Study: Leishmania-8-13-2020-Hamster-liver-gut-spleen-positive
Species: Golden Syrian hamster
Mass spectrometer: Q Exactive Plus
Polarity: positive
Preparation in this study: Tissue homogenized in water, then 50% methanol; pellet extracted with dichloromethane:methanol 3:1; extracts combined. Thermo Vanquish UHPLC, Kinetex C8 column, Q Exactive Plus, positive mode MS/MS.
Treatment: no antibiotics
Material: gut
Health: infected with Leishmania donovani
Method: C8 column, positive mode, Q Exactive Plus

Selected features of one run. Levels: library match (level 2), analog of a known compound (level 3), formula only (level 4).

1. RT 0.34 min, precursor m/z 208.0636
58.9957	50	C2H3S+
85.0111	43	C4H5S+
86.9904	33	C3H3OS+
102.0376	55	C4H8NS+
104.0709	52	C4H10NO2+
105.0008	22	C3H5O2S+
106.0243	18
131.0162	14	C5H7O2S+ (loss of C2H7NO2)
148.0426	95	C5H10NO2S+ (loss of C2H4O2)
150.0137	14
156.9747	17
162.0582	100	C6H12NO2S+ (loss of CH2O2)
184.9697	13
208.0636	34	C7H14NO4S+ (precursor)
Result: Ion C7H14NO4S+, likely [M+H]+ of C7H13NO4S; structure open. Likely class: Carboxylic acids and derivatives. Estimated probability 0.98.
Candidates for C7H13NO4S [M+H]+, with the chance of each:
  CC(CC(=O)O)NC(CS)C(=O)O (in silico), p=21%
  COC(=O)C(C)NC(CS)C(=O)O (in silico), p=3%
  not listed, p=76%

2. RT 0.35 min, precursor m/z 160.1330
55.0550	20	C4H7+
58.0660	1
59.0498	4	C3H7O+
60.0815	33	C3H10N+
72.0812	1
83.0496	6	C5H7O+ (loss of C3H11NO)
101.0601	46	C5H9O2+ (loss of C3H9N)
113.9639	1
118.0655	1
128.0195	1
132.0809	1
160.1332	100	C8H18NO2+ (precursor)
Result: The ion is C8H18NO2+. Estimated probability 1.00.

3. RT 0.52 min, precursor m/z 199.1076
69.0703	23	C5H9+
70.0656	34	C4H8N+
72.0812	21	C4H10N+
74.0968	27	C4H12N+
83.0859	25	C6H11+
93.0703	26	C7H9+
95.0494	23	C6H7O+
121.0760	41	C7H9N2+ (loss of C2H6O3)
135.0916	43	C8H11N2+ (loss of CH2O2 + H2O)
140.0470	28	C7H8O3+•
153.1022	22	C8H13N2O+ (loss of CH2O2)
163.0868	63	C9H11N2O+ (loss of 2 H2O)
181.0981	46	C9H13N2O2+ (loss of H2O)
199.1080	100	C9H15N2O3+ (precursor)
Result: Ion C9H15N2O3+, likely [M+H]+ of C9H14N2O3; structure open. Estimated probability 0.84.
Candidates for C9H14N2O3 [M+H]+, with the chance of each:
  Metharbital, CCC1(CC)C(=O)NC(=O)N(C)C1=O, p=20%
  2-Methyl-3-(2',3',4'-trihydroxybutyl)pyrazine, Cc1nccnc1CC(O)C(O)CO, p=4%
  not listed, p=76%

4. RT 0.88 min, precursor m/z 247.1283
72.0813	11	C4H10N+
86.0969	100	C5H12N+
88.0397	62	C3H6NO2+
98.9846	16
110.0239	11	C5H4NO2+
132.1019	44	C6H14NO2+
141.1023	23	C7H13N2O+
166.0863	12	C9H12NO2+ (loss of CH7NO3)
187.1085	12	C8H15N2O3+ (loss of C2H4O2)
201.1232	50	C9H17N2O3+ (loss of CH2O2)
212.0911	15	C10H14NO4+ (loss of H2O + NH3)
223.8934	12
229.1185	14	C10H17N2O4+ (loss of H2O)
247.1293	36	C10H19N2O5+ (precursor)
Result: Formula C10H18N2O5, ion [M+H]+. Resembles aspartylleucine (CC(C)CC(NC(=O)C(N)CC(=O)O)C(=O)O) but not peak for peak; possibly an isomer. Compound class: Organic acids and derivatives / Carboxylic acids and derivatives.

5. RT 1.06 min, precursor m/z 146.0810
69.0705	7	C5H9+ (loss of CH3NO3)
72.0814	13	C4H10N+ (loss of C2H2O3)
81.0340	7	C5H5O+ (loss of CH7NO2)
82.0656	5	C5H8N+ (loss of CH2O2 + H2O)
83.0497	5	C5H7O+ (loss of CH5NO2)
86.0605	6	C4H8NO+ (loss of C2H4O2)
86.0969	100
100.0478	14
100.0761	7	C5H10NO+ (loss of CH2O2)
110.0604	5	C6H8NO+ (loss of 2 H2O)
118.0653	29
118.9673	5
128.0706	6	C6H10NO2+ (loss of H2O)
146.0807	15	C6H12NO3+ (precursor)
Result: Ion formula probably C6H12NO3+. Estimated probability 0.75.

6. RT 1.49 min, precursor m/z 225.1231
67.0549	14	C5H7+
69.0343	9	C4H5O+
81.0703	15	C6H9+
84.0812	30	C5H10N+
95.0857	18	C7H11+
109.0287	11	C6H5O2+
109.1013	10	C8H13+
110.0717	9
127.0393	10	C6H7O3+ (loss of C5H10N2)
134.0965	100	C9H12N+ (loss of C2H5NO3)
161.1072	82	C10H13N2+ (loss of CH2O2 + H2O)
179.1184	9	C10H15N2O+ (loss of CH2O2)
197.1286	17	C10H17N2O2+ (loss of CO)
207.1382	12
Result: The ion is C11H17N2O3+. Estimated probability 0.96.

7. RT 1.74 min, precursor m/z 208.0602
84.0815	3
84.9602	17
102.9706	4
134.0600	4	C8H8NO+ (loss of C2H2O3)
143.9970	4
144.0450	3
156.9741	2
161.9613	3
162.0548	100	C9H8NO2+ (loss of CH2O2)
174.9853	5
184.9552	3
184.9698	11
190.0500	6	C10H8NO3+ (loss of H2O)
208.0593	9	C10H10NO4+ (precursor)
Result: Ion C10H10NO4+, likely [M+H]+ of C10H9NO4; structure open. Estimated probability 0.95.
Candidates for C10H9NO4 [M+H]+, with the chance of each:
  2-(6-hydroxy-2-oxo-1,3-dihydroindol-3-yl)acetic acid, O=C(O)CC1C(=O)Nc2cc(O)ccc21, p=15%
  2-(5-hydroxy-2-oxo-1,3-dihydroindol-3-yl)acetic acid, O=C(O)CC1C(=O)Nc2ccc(O)cc21 (in silico), p=7%
  2-(7-hydroxy-2-oxo-1,3-dihydroindol-3-yl)acetic acid, O=C(O)CC1C(=O)Nc2c(O)cccc21, p=4%
  not listed, p=74%

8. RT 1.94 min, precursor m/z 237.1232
55.9352	6
70.0657	5	C4H8N+
84.0814	4	C5H10N+
115.9643	23
120.0810	100	C8H10N+
133.9744	6
172.9527	5
183.9121	5
190.9251	18
190.9537	5
195.9305	7
208.9360	5
213.9229	10
213.9411	36
Result: Ion C12H17N2O3+, likely [M+H]+ of C12H16N2O3; structure open. Likely class: Carboxylic acids and derivatives. Estimated probability 0.94.

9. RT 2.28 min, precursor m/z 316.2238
60.0452	2
69.0705	3
70.0657	4	C4H8N+
72.0813	9	C4H10N+
84.0812	9	C5H10N+
85.0288	2
86.0968	100	C5H12N+
110.0715	6	C5H8N3+
129.1022	4	C6H13N2O+
132.1019	15	C6H14NO2+
157.1335	29	C8H17N2O+
185.1284	28	C9H17N2O2+
203.1389	9	C9H19N2O3+
316.2200	2
Result: Ion C15H30N3O4+, likely [M+H]+ of C15H29N3O4; structure open. Estimated probability 0.97.
Candidates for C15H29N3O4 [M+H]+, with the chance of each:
  Leu-Ala-Leu, CC(C)CC(N)C(=O)NC(C)C(=O)NC(CC(C)C)C(=O)O, p=13%
  not listed, p=87%

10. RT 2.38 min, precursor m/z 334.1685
67.0549	24	C5H7+
76.0221	21	C2H6NS+
79.0548	14	C6H7+
81.0704	39	C6H9+
86.0063	17	C3H4NS+
93.0703	26	C7H9+
95.0860	16	C7H11+
107.0860	17	C8H11+
122.0272	100	C3H8NO2S+
130.0653	16	C9H8N+
132.0115	26	C4H6NO2S+
149.1323	20	C11H17+
195.1381	27	C12H19O2+
316.1573	89	C15H26NO4S+ (loss of H2O)
Result: Ion C15H28NO5S+, likely [M+H]+ of C15H27NO5S; structure open. Likely class: Carboxylic acids and derivatives. Estimated probability 0.95.
Candidates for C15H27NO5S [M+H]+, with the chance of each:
  O=C(O)CCCCCCCCCCC(=O)NC(CS)C(=O)O (in silico), p=13%
  not listed, p=87%

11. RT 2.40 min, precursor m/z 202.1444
55.0549	3
57.0706	73	C4H9+
58.9956	3
72.0814	100	C4H10N+
85.0652	6	C5H9O+
86.0610	3
86.0968	5	C5H12N+
114.9564	3
118.0864	67	C5H12NO2+ (loss of C5H8O)
156.0482	3
156.1387	4	C9H18NO+ (loss of CH2O2)
171.0145	3
184.1333	10	C10H18NO2+ (loss of H2O)
202.1422	4	C10H20NO3+ (precursor)
Result: Ion C10H20NO3+, likely [M+H]+ of C10H19NO3; structure open. Likely class: Carboxylic acids and derivatives. Estimated probability 0.99.
Candidates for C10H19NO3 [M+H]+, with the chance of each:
  3-methyl-2-(2-methylbutanoylamino)butanoic acid, CCC(C)C(=O)NC(C(=O)O)C(C)C (in silico), p=7%
  CC(C)CC(=O)NC(C(=O)O)C(C)C, p=4%
  not listed, p=89%

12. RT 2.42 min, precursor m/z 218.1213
55.0550	23	C4H7+
58.9957	37	C2H3S+
67.0549	12	C5H7+
69.0704	12	C5H9+
76.0222	12	C2H6NS+
86.9904	19	C3H3OS+
87.0268	31	C4H7S+
95.0858	36	C7H11+
97.1015	7	C7H13+
105.0007	8	C3H5O2S+
114.1279	65	C7H16N+
172.1154	29	C9H18NS+ (loss of CH2O2)
201.0944	78	C10H17O2S+ (loss of NH3)
218.1207	100	C10H20NO2S+ (precursor)
Result: Ion C10H20NO2S+, likely [M+H]+ of C10H19NO2S; structure open. Likely class: Carboxylic acids and derivatives. Estimated probability 1.00.
Candidates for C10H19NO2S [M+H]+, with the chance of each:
  2-hexyl-1,3-thiazolidine-4-carboxylic acid, CCCCCCC1NC(C(=O)O)CS1, p=38%
  not listed, p=62%
